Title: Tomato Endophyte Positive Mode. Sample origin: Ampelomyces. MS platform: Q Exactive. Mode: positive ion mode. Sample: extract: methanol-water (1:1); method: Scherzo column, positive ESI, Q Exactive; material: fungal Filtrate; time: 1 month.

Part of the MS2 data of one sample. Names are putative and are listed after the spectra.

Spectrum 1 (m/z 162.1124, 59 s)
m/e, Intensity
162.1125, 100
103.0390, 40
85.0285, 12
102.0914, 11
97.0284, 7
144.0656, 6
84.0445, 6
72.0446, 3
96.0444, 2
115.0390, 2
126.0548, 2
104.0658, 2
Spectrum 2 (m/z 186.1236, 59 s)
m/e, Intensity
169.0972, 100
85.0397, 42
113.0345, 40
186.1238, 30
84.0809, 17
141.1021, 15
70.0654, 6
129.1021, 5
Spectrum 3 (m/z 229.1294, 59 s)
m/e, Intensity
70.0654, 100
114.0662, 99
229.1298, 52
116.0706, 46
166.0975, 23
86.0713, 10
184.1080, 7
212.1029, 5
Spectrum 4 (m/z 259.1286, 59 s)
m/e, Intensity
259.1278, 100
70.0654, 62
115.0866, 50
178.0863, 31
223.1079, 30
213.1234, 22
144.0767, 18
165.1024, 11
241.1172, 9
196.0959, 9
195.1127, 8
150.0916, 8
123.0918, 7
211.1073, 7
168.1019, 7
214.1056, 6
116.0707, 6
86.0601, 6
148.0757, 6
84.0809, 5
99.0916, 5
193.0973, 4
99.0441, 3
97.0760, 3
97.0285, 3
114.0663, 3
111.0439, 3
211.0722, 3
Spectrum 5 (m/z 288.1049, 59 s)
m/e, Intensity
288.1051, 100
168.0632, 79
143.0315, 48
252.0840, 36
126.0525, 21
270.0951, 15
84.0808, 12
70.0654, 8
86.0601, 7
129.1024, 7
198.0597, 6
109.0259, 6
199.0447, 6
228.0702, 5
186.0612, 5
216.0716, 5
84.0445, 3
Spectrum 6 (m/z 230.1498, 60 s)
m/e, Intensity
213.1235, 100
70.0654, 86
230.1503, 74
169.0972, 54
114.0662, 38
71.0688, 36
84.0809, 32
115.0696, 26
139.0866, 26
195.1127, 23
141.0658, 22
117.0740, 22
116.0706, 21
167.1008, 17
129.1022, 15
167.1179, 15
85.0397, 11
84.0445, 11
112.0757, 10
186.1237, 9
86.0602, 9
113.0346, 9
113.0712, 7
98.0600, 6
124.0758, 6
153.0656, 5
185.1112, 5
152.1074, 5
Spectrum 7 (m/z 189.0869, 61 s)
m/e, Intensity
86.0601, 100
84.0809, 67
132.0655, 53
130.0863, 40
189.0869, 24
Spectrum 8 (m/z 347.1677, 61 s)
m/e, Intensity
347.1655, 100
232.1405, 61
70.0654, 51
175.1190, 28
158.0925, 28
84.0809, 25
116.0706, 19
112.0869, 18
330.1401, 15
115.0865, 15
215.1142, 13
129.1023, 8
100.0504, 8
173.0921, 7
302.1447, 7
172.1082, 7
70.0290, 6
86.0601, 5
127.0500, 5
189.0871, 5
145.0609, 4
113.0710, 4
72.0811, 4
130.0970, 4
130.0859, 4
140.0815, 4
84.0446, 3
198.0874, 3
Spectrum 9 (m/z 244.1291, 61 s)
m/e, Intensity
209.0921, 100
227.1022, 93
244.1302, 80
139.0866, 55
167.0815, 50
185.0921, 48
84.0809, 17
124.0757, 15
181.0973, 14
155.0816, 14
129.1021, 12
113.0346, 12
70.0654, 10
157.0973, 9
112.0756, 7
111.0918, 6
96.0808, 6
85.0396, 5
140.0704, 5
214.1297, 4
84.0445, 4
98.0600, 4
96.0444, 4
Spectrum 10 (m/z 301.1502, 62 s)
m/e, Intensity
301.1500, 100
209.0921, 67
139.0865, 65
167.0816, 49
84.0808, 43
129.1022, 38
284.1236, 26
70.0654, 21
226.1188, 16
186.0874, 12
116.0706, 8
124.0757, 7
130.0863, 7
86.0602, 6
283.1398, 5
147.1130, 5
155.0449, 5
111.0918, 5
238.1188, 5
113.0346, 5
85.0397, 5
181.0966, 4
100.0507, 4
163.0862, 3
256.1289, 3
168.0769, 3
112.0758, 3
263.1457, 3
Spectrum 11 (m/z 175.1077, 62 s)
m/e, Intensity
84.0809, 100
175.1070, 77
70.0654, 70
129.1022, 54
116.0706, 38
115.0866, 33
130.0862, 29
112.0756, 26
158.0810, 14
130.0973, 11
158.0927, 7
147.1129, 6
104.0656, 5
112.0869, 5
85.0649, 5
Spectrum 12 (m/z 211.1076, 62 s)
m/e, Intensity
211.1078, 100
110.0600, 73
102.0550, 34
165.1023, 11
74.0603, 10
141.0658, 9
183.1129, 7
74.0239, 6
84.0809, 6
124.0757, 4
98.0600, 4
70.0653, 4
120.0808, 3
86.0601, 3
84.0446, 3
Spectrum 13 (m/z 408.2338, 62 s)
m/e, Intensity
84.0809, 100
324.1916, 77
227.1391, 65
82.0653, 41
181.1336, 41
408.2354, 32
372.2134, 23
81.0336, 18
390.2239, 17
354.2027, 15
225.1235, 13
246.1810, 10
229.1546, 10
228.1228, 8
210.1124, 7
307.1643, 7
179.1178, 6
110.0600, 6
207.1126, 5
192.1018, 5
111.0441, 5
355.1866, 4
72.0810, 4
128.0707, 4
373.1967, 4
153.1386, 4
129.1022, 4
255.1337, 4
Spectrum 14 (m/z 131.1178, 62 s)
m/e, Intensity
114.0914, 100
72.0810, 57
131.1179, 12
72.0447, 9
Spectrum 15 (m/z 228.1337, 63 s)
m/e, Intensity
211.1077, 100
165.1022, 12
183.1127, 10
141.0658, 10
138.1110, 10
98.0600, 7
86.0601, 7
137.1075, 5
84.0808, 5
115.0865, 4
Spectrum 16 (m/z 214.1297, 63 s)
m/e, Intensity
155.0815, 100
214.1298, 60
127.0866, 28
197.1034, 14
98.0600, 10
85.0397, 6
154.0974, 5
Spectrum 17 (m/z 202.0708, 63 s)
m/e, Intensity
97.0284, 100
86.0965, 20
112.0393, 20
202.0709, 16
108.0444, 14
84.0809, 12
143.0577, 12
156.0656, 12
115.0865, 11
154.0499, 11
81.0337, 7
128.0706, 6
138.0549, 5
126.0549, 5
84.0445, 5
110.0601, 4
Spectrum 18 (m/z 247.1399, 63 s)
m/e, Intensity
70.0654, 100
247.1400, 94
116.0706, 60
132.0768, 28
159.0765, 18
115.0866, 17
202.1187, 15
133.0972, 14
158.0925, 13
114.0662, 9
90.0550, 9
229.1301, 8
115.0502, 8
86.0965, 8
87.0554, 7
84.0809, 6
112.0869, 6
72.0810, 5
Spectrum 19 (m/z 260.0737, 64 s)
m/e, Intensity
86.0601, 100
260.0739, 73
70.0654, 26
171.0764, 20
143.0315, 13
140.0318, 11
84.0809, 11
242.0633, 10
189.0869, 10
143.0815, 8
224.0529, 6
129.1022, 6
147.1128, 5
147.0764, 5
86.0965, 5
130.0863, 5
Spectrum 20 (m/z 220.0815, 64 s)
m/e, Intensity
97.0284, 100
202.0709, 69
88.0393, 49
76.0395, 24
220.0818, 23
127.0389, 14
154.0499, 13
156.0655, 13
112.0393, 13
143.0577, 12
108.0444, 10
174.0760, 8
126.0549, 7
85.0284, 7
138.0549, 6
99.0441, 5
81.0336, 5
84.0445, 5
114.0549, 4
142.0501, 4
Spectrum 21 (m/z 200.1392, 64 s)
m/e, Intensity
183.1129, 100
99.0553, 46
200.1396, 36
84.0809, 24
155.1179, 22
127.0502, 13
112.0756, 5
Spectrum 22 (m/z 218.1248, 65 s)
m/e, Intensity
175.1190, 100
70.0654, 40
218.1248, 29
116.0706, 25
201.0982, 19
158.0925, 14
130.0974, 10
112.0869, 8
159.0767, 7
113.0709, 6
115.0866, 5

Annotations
1 (162.1124): Ion formula C7H16NO3+; adduct and structure open.
Peaks: 72.0446: C3H6NO+ (C4H10O2 lost); 84.0445: C4H6NO+ (C3H10O2 lost); 85.0285: C4H5O2+ (C3H11NO lost); 96.0444: C5H6NO+ (C2H10O2 lost); 102.0914: C5H12NO+ (C2H4O2 lost); 103.0390: C4H7O3+ (C3H9N lost); 162.1125: C7H16NO3+ precursor
2 (186.1236): Ion formula C8H16N3O2+; adduct and structure open. Likely class: Carboxylic acids and derivatives.
Peaks: 70.0654: C4H8N+; 84.0809: C5H10N+; 85.0397: C3H5N2O+; 113.0345: C4H5N2O2+ (C4H11N lost); 129.1021: C6H13N2O+ (C2H3NO lost); 141.1021: C7H13N2O+ (CH3NO lost); 169.0972: C8H13N2O2+ (NH3 lost); 186.1238: C8H16N3O2+ precursor
Possible structures for C8H15N3O2 [M+H]+ (probability): NCCCCC1NC(=O)CNC1=O, p=34%; something else, p=66%
3 (229.1294): N(delta)-(5-Methyl-4-oxo-2-imidazolin-2-yl)ornithine, C9H16N4O3, [M+H]+, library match (level 2). SMILES C(N)(CCCNC1=NC(C)C(=O)N1)C(=O)O Alternative with the same formula: Cc1[nH]c(NCCCC(N)C(=O)O)nc1O. Class: Organic acids and derivatives > Carboxylic acids and derivatives.
Peaks: 70.0654: C4H8N+; 86.0713: C3H8N3+; 114.0662: C4H8N3O+; 116.0706: C5H10NO2+; 166.0975: C8H12N3O+ (CH5NO2 lost); 184.1080: C8H14N3O2+ (CH3NO lost); 212.1029: C9H14N3O3+ (NH3 lost); 229.1298: C9H17N4O3+ precursor
4 (259.1286): Ion formula C11H19N2O5+; adduct and structure open.
Peaks: 70.0654: C4H8N+; 84.0809: C5H10N+; 86.0601: C4H8NO+; 97.0285: C5H5O2+; 97.0760: C5H9N2+; 99.0441: C5H7O2+; 99.0916: C5H11N2+; 111.0439: C6H7O2+; 115.0866: C5H11N2O+; 116.0707: C5H10NO2+; 123.0918: C7H11N2+; 148.0757: C9H10NO+; 150.0916: C9H12NO+; 165.1024: C9H13N2O+ (C2H6O4 lost); 168.1019: C9H14NO2+ (C2H5NO3 lost); 178.0863: C10H12NO2+ (CH7NO3 lost); 193.0973: C10H13N2O2+ (CH6O3 lost); 195.1127: C10H15N2O2+ (CH2O2 + H2O lost); 196.0959: C10H14NO3+ (CH5NO2 lost); 211.0722: C9H11N2O4+ (C2H8O lost); 211.1073: C10H15N2O3+ (CH4O2 lost); 213.1234: C10H17N2O3+ (CH2O2 lost); 223.1079: C11H15N2O3+ (2 H2O lost); 259.1278: C11H19N2O5+ precursor
5 (288.1049): Likely formula C10H19NO7 ([M+Na]+, ion C10H19NNaO7+).
Peaks: 70.0654: C4H8N+; 84.0445: C4H6NO+; 84.0808: C5H10N+; 86.0601: C4H8NO+; 109.0259: C4H6NaO2+; 126.0525: C4H9NNaO2+; 143.0315: C4H8NaO4+; 168.0632: C6H11NNaO3+; 186.0612: C4H12NO7+; 270.0951: C10H17NNaO6+ (H2O lost); 288.1051: C10H19NNaO7+ precursor
Possible structures for C10H19NO7 [M+Na]+ (probability): O=CC(NCCCC(=O)O)C(O)C(O)C(O)CO (in silico), p=11%; COC(=O)C(C)NC(C=O)C(O)C(O)C(O)CO (in silico), p=4%; something else, p=85%
6 (230.1498): Likely formula C10H19N3O3 ([M+H]+, ion C10H20N3O3+).
Peaks: 70.0654: C4H8N+; 84.0445: C4H6NO+; 84.0809: C5H10N+; 85.0397: C3H5N2O+; 86.0602: C4H8NO+; 98.0600: C5H8NO+; 112.0757: C6H10NO+; 113.0346: C4H5N2O2+; 113.0712: C5H9N2O+; 114.0662: C4H8N3O+; 116.0706: C5H10NO2+; 124.0758: C7H10NO+; 129.1022: C6H13N2O+; 139.0866: C7H11N2O+ (C3H9NO2 lost); 141.0658: C6H9N2O2+ (C4H11NO lost); 152.1074: C9H14NO+ (CH6N2O2 lost); 153.0656: C7H9N2O2+ (C3H11NO lost); 167.1179: C9H15N2O+ (CH5NO2 lost); 169.0972: C8H13N2O2+ (C2H7NO lost); 186.1237: C8H16N3O2+ (C2H4O lost); 195.1127: C10H15N2O2+ (H2O + NH3 lost); 213.1235: C10H17N2O3+ (NH3 lost); 230.1503: C10H20N3O3+ precursor
Possible structures for C10H19N3O3 [M+H]+ (probability): CC(O)C1NC(=O)C(CCCCN)NC1=O (in silico), p=13%; something else, p=87%
7 (189.0869): Likely formula C7H12N2O4 ([M+H]+, ion C7H13N2O4+).
Peaks: 84.0809: C5H10N+; 86.0601: C4H8NO+; 130.0863: C6H12NO2+ (CHNO2 lost); 132.0655: C5H10NO3+ (C2H3NO lost); 189.0869: C7H13N2O4+ precursor
Possible structures for C7H12N2O4 [M+H]+ (probability): glycyl-hydroxyproline, NCC(=O)N1CC(O)CC1C(=O)O, p=25%; O=C(O)CNC(=O)C1CC(O)CN1, p=5%; something else, p=70%
8 (347.1677): Likely formula C12H22N6O6 ([M+H]+, ion C12H23N6O6+).
Peaks: 70.0290: C3H4NO+; 70.0654: C4H8N+; 72.0811: C4H10N+; 84.0446: C4H6NO+; 84.0809: C5H10N+; 86.0601: C4H8NO+; 100.0504: C3H6N3O+; 112.0869: C5H10N3+; 113.0710: C5H9N2O+; 115.0865: C5H11N2O+; 116.0706: C5H10NO2+; 127.0500: C5H7N2O2+; 129.1023: C6H13N2O+; 130.0859: C6H12NO2+; 130.0970: C5H12N3O+; 140.0815: C6H10N3O+; 145.0609: C5H9N2O3+; 158.0925: C6H12N3O2+; 172.1082: C7H14N3O2+; 173.0921: C7H13N2O3+; 175.1190: C6H15N4O2+; 189.0871: C7H13N2O4+; 198.0874: C8H12N3O3+; 215.1142: C8H15N4O3+; 232.1405: C8H18N5O3+; 330.1401: C12H20N5O6+ (NH3 lost); 347.1655: C12H23N6O6+ precursor
Possible structures for C12H22N6O6 [M+H]+ (probability): Asp-Gly-Arg, NC(N)=NCCCC(NC(=O)CNC(=O)C(N)CC(=O)O)C(=O)O, p=16%; something else, p=84%
9 (244.1291): Best ion formula, uncertain: C10H18N3O4+.
Peaks: 70.0654: C4H8N+; 84.0445: C4H6NO+; 84.0809: C5H10N+; 85.0396: C3H5N2O+; 96.0444: C5H6NO+; 96.0808: C6H10N+; 98.0600: C5H8NO+; 111.0918: C6H11N2+; 112.0756: C6H10NO+; 113.0346: C4H5N2O2+; 124.0757: C7H10NO+; 129.1021: C6H13N2O+; 139.0866: C7H11N2O+; 140.0704: C7H10NO2+; 155.0816: C7H11N2O2+ (C3H7NO2 lost); 157.0973: C7H13N2O2+ (C3H5NO2 lost); 167.0815: C8H11N2O2+ (C2H7NO2 lost); 181.0973: C9H13N2O2+ (CH5NO2 lost); 185.0921: C8H13N2O3+ (C2H5NO lost); 209.0921: C10H13N2O3+ (H2O + NH3 lost); 227.1022: C10H15N2O4+ (NH3 lost); 244.1302: C10H18N3O4+ precursor
10 (301.1502): Ion formula C12H21N4O5+; adduct and structure open.
Peaks: 70.0654: C4H8N+; 84.0808: C5H10N+; 85.0397: C3H5N2O+; 86.0602: C4H8NO+; 100.0507: C3H6N3O+; 111.0918: C6H11N2+; 112.0758: C6H10NO+; 113.0346: C4H5N2O2+; 116.0706: C5H10NO2+; 124.0757: C7H10NO+; 129.1022: C6H13N2O+; 130.0863: C6H12NO2+; 139.0865: C7H11N2O+; 147.1130: C6H15N2O2+; 155.0449: C6H7N2O3+; 163.0862: C9H11N2O+; 167.0816: C8H11N2O2+; 168.0769: C7H10N3O2+; 181.0966: C9H13N2O2+; 186.0874: C7H12N3O3+; 209.0921: C10H13N2O3+ (C2H8N2O2 lost); 226.1188: C10H16N3O3+ (C2H5NO2 lost); 238.1188: C11H16N3O3+ (CH5NO2 lost); 256.1289: C11H18N3O4+ (CH3NO lost); 283.1398: C12H19N4O4+ (H2O lost); 284.1236: C12H18N3O5+ (NH3 lost); 301.1500: C12H21N4O5+ precursor
11 (175.1077): Likely formula C7H14N2O3 ([M+H]+, ion C7H15N2O3+). Likely class: Carboxylic acids and derivatives.
Peaks: 70.0654: C4H8N+; 84.0809: C5H10N+ (C2H5NO3 lost); 85.0649: C5H9O+ (C2H6N2O2 lost); 112.0756: C6H10NO+ (CH5NO2 lost); 115.0866: C5H11N2O+ (C2H4O2 lost); 116.0706: C5H10NO2+ (C2H5NO lost); 129.1022: C6H13N2O+ (CH2O2 lost); 130.0862: C6H12NO2+ (CH3NO lost); 147.1129: C6H15N2O2+ (CO lost); 158.0810: C7H12NO3+ (NH3 lost); 175.1070: C7H15N2O3+ precursor
12 (211.1076): Ion formula C10H15N2O3+; adduct and structure open. Co-elutes with 15, which gives this ion as a fragment: possibly formed in the source.
Peaks: 70.0653: C4H8N+; 74.0239: C2H4NO2+; 74.0603: C3H8NO+; 84.0446: C4H6NO+; 84.0809: C5H10N+; 86.0601: C4H8NO+; 98.0600: C5H8NO+; 102.0550: C4H8NO2+; 110.0600: C6H8NO+; 120.0808: C8H10N+ (C2H5NO3 lost); 124.0757: C7H10NO+ (C3H5NO2 lost); 141.0658: C6H9N2O2+ (C4H6O lost); 165.1023: C9H13N2O+ (CH2O2 lost); 183.1129: C9H15N2O2+ (CO lost); 211.1078: C10H15N2O3+ precursor
13 (408.2338): Likely formula C17H33N3O8 ([M+H]+, ion C17H34N3O8+). Likely class: Carboxylic acids and derivatives.
Peaks: 72.0810: C4H10N+; 81.0336: C5H5O+; 82.0653: C5H8N+; 84.0809: C5H10N+; 110.0600: C6H8NO+; 111.0441: C6H7O2+; 128.0707: C6H10NO2+; 129.1022: C6H13N2O+; 153.1386: C9H17N2+; 179.1178: C10H15N2O+; 181.1336: C10H17N2O+; 192.1018: C11H14NO2+; 207.1126: C11H15N2O2+; 210.1124: C11H16NO3+; 227.1391: C11H19N2O3+; 228.1228: C11H18NO4+; 229.1546: C11H21N2O3+; 246.1810: C11H24N3O3+; 307.1643: C16H23N2O4+; 324.1916: C16H26N3O4+ (CH8O4 lost); 354.2027: C17H28N3O5+ (3 H2O lost); 355.1866: C17H27N2O6+ (2 H2O + NH3 lost); 372.2134: C17H30N3O6+ (2 H2O lost); 373.1967: C17H29N2O7+ (H2O + NH3 lost); 390.2239: C17H32N3O7+ (H2O lost); 408.2354: C17H34N3O8+ precursor
Possible structures for C17H33N3O8 [M+H]+ (probability): CC(C)C(NC(=O)C(N)CCCCNCC(=O)C(O)C(O)C(O)CO)C(=O)O (in silico), p=13%; something else, p=87%
14 (131.1178): C6H14N2O, seen as [M+H]+; assigned to N-acetylputrescine, CC(=O)NCCCCN. Likely class: Carboximidic acids and derivatives.
Peaks: 72.0447: C3H6NO+ (C3H9N lost); 72.0810: C4H10N+ from *CCCCN; 114.0914: C6H12NO+ (NH3 lost); 131.1179: C6H15N2O+ precursor
Possible structures for C6H14N2O [M+H]+ (probability): N-acetylputrescine, CC(=O)NCCCCN, p=100%; something else, p=0%
15 (228.1337): Ion formula C10H18N3O3+; adduct and structure open. Likely class: Carboxylic acids and derivatives.
Peaks: 84.0808: C5H10N+; 86.0601: C4H8NO+; 98.0600: C5H8NO+; 115.0865: C5H11N2O+; 137.1075: C8H13N2+ (C2H5NO3 lost); 141.0658: C6H9N2O2+ (C4H9NO lost); 165.1022: C9H13N2O+ (CH5NO2 lost); 183.1127: C9H15N2O2+ (CH3NO lost); 211.1077: C10H15N2O3+ (NH3 lost)
16 (214.1297): Likely formula C8H15N5O2 ([M+H]+, ion C8H16N5O2+). Likely class: Carboxylic acids and derivatives.
Peaks: 85.0397: C3H5N2O+; 98.0600: C5H8NO+; 127.0866: C6H11N2O+ (C2H5N3O lost); 154.0974: C7H12N3O+ (CH4N2O lost); 155.0815: C7H11N2O2+ (CH5N3 lost); 197.1034: C8H13N4O2+ (NH3 lost); 214.1298: C8H16N5O2+ precursor
Possible structures for C8H15N5O2 [M+H]+ (probability): 2-[3-[(2S)-3,6-dioxopiperazin-2-yl]propyl]guanidine, NC(N)=NCCCC1NC(=O)CNC1=O, p=46%; something else, p=54%
17 (202.0708): Ion formula C8H12NO5+; adduct and structure open. May be an in-source fragment of 20.
Peaks: 81.0337: C5H5O+; 84.0445: C4H6NO+; 84.0809: C5H10N+; 86.0965: C5H12N+; 97.0284: C5H5O2+; 108.0444: C6H6NO+ (C2H6O4 lost); 110.0601: C6H8NO+ (C2H4O4 lost); 112.0393: C5H6NO2+ (C3H6O3 lost); 126.0549: C6H8NO2+ (C2H4O3 lost); 128.0706: C6H10NO2+ (C2H2O3 lost); 138.0549: C7H8NO2+ (CH2O2 + H2O lost); 154.0499: C7H8NO3+ (CH4O2 lost); 156.0656: C7H10NO3+ (CH2O2 lost); 202.0709: C8H12NO5+ precursor
18 (247.1399): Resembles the [M+H]+ spectrum of Targinine (CN=C(N)NCCCC(N)C(=O)O, m/z 189.1346); the precursor differs by +C2H2O2. Likely C9H18N4O4, observed as [M+H]+. The scaffold is a hypothesis.
Peaks: 70.0654: C4H8N+; 72.0810: C4H10N+; 112.0869: C5H10N3+; 115.0502: C4H7N2O2+; 115.0866: C5H11N2O+; 116.0706: C5H10NO2+; 132.0768: C4H10N3O2+; 133.0972: C5H13N2O2+; 158.0925: C6H12N3O2+ (C3H7NO2 lost); 202.1187: C8H16N3O3+ (CH3NO lost); 229.1301: C9H17N4O3+ (H2O lost); 247.1400: C9H19N4O4+ precursor
19 (260.0737): Ion formula C8H15NNaO7+; adduct and structure open. Another ion of the same compound would help confirm this.
Peaks: 70.0654: C4H8N+; 84.0809: C5H10N+; 86.0601: C4H8NO+; 86.0965: C5H12N+; 130.0863: C6H12NO2+; 140.0318: C4H7NNaO3+; 143.0315: C4H8NaO4+; 242.0633: C8H13NNaO6+ (H2O lost); 260.0739: C8H15NNaO7+ precursor
20 (220.0815): Ion formula C8H14NO6+; adduct and structure open. Likely class: Carboxylic acids and derivatives.
Peaks: 76.0395: C2H6NO2+; 81.0336: C5H5O+; 84.0445: C4H6NO+; 85.0284: C4H5O2+; 88.0393: C3H6NO2+; 97.0284: C5H5O2+; 99.0441: C5H7O2+; 108.0444: C6H6NO+; 112.0393: C5H6NO2+; 114.0549: C5H8NO2+; 126.0549: C6H8NO2+ (C2H6O4 lost); 127.0389: C6H7O3+ (C2H7NO3 lost); 138.0549: C7H8NO2+ (CH6O4 lost); 142.0501: C6H8NO3+ (C2H6O3 lost); 154.0499: C7H8NO3+ (CH6O3 lost); 156.0655: C7H10NO3+ (CH2O2 + H2O lost); 174.0760: C7H12NO4+ (CH2O2 lost); 202.0709: C8H12NO5+ (H2O lost); 220.0818: C8H14NO6+ precursor
21 (200.1392): Ion formula C9H18N3O2+; adduct and structure open.
Peaks: 84.0809: C5H10N+; 99.0553: C4H7N2O+; 112.0756: C6H10NO+ (C3H8N2O lost); 127.0502: C5H7N2O2+ (C4H11N lost); 155.1179: C8H15N2O+ (CH3NO lost); 183.1129: C9H15N2O2+ (NH3 lost); 200.1396: C9H18N3O2+ precursor
Possible structures for C9H17N3O2 [M+H]+ (probability): 3-(4-aminobutyl)-6-methylpiperazine-2,5-dione, CC1NC(=O)C(CCCCN)NC1=O, p=27%; something else, p=73%
22 (218.1248): Level 3: related to the [M+H]+ ion of Valylarginine, CC(C)C(N)C(=O)NC(CCCN=C(N)N)C(=O)O, with -C4H8 (-56.0626 Da). Formula C7H15N5O3, [M+H]+. Treat the relationship as a lead only.
Peaks: 70.0654: C4H8N+; 112.0869: C5H10N3+; 113.0709: C5H9N2O+; 115.0866: C5H11N2O+; 116.0706: C5H10NO2+; 130.0974: C5H12N3O+ (C2H4N2O2 lost); 158.0925: C6H12N3O2+ (CH4N2O lost); 159.0767: C6H11N2O3+ (CH5N3 lost); 175.1190: C6H15N4O2+ (HNCO lost); 201.0982: C7H13N4O3+ (NH3 lost); 218.1248: C7H16N5O3+ precursor
